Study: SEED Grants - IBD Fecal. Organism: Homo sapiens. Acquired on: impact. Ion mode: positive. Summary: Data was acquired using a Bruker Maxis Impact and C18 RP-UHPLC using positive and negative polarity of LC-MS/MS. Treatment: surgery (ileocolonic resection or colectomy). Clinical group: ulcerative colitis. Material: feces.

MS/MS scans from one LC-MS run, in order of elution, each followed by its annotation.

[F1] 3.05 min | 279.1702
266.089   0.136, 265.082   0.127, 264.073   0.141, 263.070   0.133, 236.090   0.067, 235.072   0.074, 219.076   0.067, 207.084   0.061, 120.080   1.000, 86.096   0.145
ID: C15H23N2O3+; most likely C15H22N2O3 as [M+H]+. No structure assigned. Class: Carboxylic acids and derivatives.
Peak formulas, by exact mass: 86.096 C5H12N+; 120.080 C8H10N+

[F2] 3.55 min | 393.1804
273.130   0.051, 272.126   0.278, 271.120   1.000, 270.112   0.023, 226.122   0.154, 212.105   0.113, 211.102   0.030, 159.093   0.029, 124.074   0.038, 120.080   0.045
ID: No annotation.

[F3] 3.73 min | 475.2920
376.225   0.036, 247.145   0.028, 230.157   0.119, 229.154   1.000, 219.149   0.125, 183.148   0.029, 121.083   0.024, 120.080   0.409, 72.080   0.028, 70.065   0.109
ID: C25H39N4O5+; most likely C25H38N4O5 as [M+H]+. No structure assigned.
Peak formulas, by exact mass: 70.065 C4H8N+; 120.080 C8H10N+; 219.149 C13H19N2O+; 229.154 C11H21N2O3+
Chance of each structure for C25H38N4O5 [M+H]+: CCC(C)C(NC(=O)C1CCCN1C(=O)C(Cc1ccccc1)NC(=O)C(N)C(C)C)C(=O)O (in silico): 12%; CC(C)CC(NC(=O)C1CCCN1C(=O)C(Cc1ccccc1)NC(=O)C(N)C(C)C)C(=O)O (in silico): 5%; not listed: 83%

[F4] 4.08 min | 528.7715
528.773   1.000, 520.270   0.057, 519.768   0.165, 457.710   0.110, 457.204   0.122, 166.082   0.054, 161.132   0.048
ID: Not annotated.

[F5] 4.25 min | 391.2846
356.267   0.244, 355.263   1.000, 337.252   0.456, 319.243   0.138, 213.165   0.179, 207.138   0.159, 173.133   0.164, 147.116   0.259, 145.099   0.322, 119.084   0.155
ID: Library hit: cholic acid; C24H40O5; [M+H-H2O]+; CC(CCC(=O)O)C1CCC2C3C(O)CC4CC(O)CCC4(C)C3CC(O)C12C. The isomer Muricholic acid (CC(CCC(=O)O)C1CCC2C3C(O)C(O)C4CC(O)CCC4(C)C3CCC12C) fits about as well. (Steroids and steroid derivatives).
Peak formulas, by exact mass: 147.116 C11H15+; 207.138 C13H19O2+; 337.252 C24H33O+ (loss of 3 H2O); 355.263 C24H35O2+ (loss of 2 H2O)

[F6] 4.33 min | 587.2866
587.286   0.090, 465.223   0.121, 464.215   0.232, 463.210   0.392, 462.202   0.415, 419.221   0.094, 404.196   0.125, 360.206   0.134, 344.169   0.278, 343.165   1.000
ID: C33H39N4O6+; most likely C33H38N4O6 as [M+H]+. No structure assigned. Class: Tetrapyrroles and derivatives.
Peak formulas, by exact mass: 463.210 C28H31O6+; 464.215 C26H30N3O5+; 465.223 C28H33O6+; 587.286 precursor
Chance of each structure for C33H38N4O6 [M+H]+: C=CC1=C(C)C(Cc2[nH]c(C=c3[nH]c(=CC4=NC(=O)C(C)C4=CC)c(C)c3CCC(=O)O)c(CCC(=O)O)c2C)NC1=O: 30%; not listed: 70%

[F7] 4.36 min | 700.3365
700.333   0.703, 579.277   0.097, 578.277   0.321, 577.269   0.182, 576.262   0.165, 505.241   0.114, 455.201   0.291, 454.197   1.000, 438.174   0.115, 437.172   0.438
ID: Not annotated.

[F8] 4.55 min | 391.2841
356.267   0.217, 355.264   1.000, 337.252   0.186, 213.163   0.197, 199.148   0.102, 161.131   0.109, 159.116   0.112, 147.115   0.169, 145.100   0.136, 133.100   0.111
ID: C24H40O5, seen as [M+H-H2O]+. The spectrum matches cholic acid, CC(CCC(=O)O)C1CCC2C3C(O)CC4CC(O)CCC4(C)C3CC(O)C12C (MSI level 2).
Peak formulas, by exact mass: 133.100 C10H13+; 145.100 C11H13+; 147.115 C11H15+; 159.116 C12H15+; 161.131 C12H17+; 213.163 C16H21+; 337.252 C24H33O+ (loss of 3 H2O)

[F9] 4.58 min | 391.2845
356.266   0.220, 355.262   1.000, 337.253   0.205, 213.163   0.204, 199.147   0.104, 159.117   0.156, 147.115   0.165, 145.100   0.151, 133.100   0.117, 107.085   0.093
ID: [M+H-H2O]+, C24H40O5, CC(CCC(=O)O)C1CCC2C3C(O)CC4CC(O)CCC4(C)C3CC(O)C12C, cholic acid [level 2]. Belongs to Lipids and lipid-like molecules / Steroids and steroid derivatives.
Peak formulas, by exact mass: 107.085 C8H11+; 133.100 C10H13+; 145.100 C11H13+; 147.115 C11H15+; 159.117 C12H15+; 199.147 C15H19+; 213.163 C16H21+; 355.262 C24H35O2+ (loss of 2 H2O)

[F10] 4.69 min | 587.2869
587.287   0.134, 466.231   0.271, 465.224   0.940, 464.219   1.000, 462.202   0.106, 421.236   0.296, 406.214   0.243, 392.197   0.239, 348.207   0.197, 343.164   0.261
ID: C33H39N4O6+; most likely C33H38N4O6 as [M+H]+. No structure assigned. Class: Tetrapyrroles and derivatives.
Peak formulas, by exact mass: 343.164 C19H23N2O4+; 406.214 C29H28NO+; 464.219 C31H30NO3+; 466.231 C26H32N3O5+
Chance of each structure for C33H38N4O6 [M+H]+: C=CC1=C(C)C(Cc2[nH]c(C=c3[nH]c(=CC4=NC(=O)C(C)C4=CC)c(C)c3CCC(=O)O)c(CCC(=O)O)c2C)NC1=O: 22%; not listed: 78%

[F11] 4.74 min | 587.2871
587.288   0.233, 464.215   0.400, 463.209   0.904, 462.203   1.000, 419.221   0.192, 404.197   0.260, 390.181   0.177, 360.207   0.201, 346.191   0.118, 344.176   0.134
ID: C33H39N4O6+; most likely C33H38N4O6 as [M+H]+. No structure assigned. Class: Tetrapyrroles and derivatives.
Peak formulas, by exact mass: 360.207 C25H28O2+•; 462.203 C31H28NO3+; 463.209 C28H31O6+; 587.288 precursor
Chance of each structure for C33H38N4O6 [M+H]+: C=CC1=C(C)C(=O)NC1=CC1=NC(=Cc2[nH]c(CC3NC(=O)C(CC)=C3C)c(C)c2CCC(=O)O)C(CCC(=O)O)=C1C (in silico): 12%; not listed: 88%

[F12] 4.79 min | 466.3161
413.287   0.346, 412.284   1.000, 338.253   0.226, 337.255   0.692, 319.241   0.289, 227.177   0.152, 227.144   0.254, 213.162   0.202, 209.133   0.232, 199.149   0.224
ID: [M+H]+ of C26H43NO6. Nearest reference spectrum glycocholic acid, CC(CCC(O)=NCC(=O)O)C1CCC2C3C(O)CC4CC(O)CCC4(C)C3CC(O)C12C; the fit is partial, so an isomer is as likely. (Lipids and lipid-like molecules > Steroids and steroid derivatives).
Peak formulas, by exact mass: 213.162 C16H21+; 227.177 C17H23+; 319.241 C24H31+; 337.255 C17H37O6+; 338.253 C16H36NO6+; 412.284 C26H38NO3+ (loss of 3 H2O)
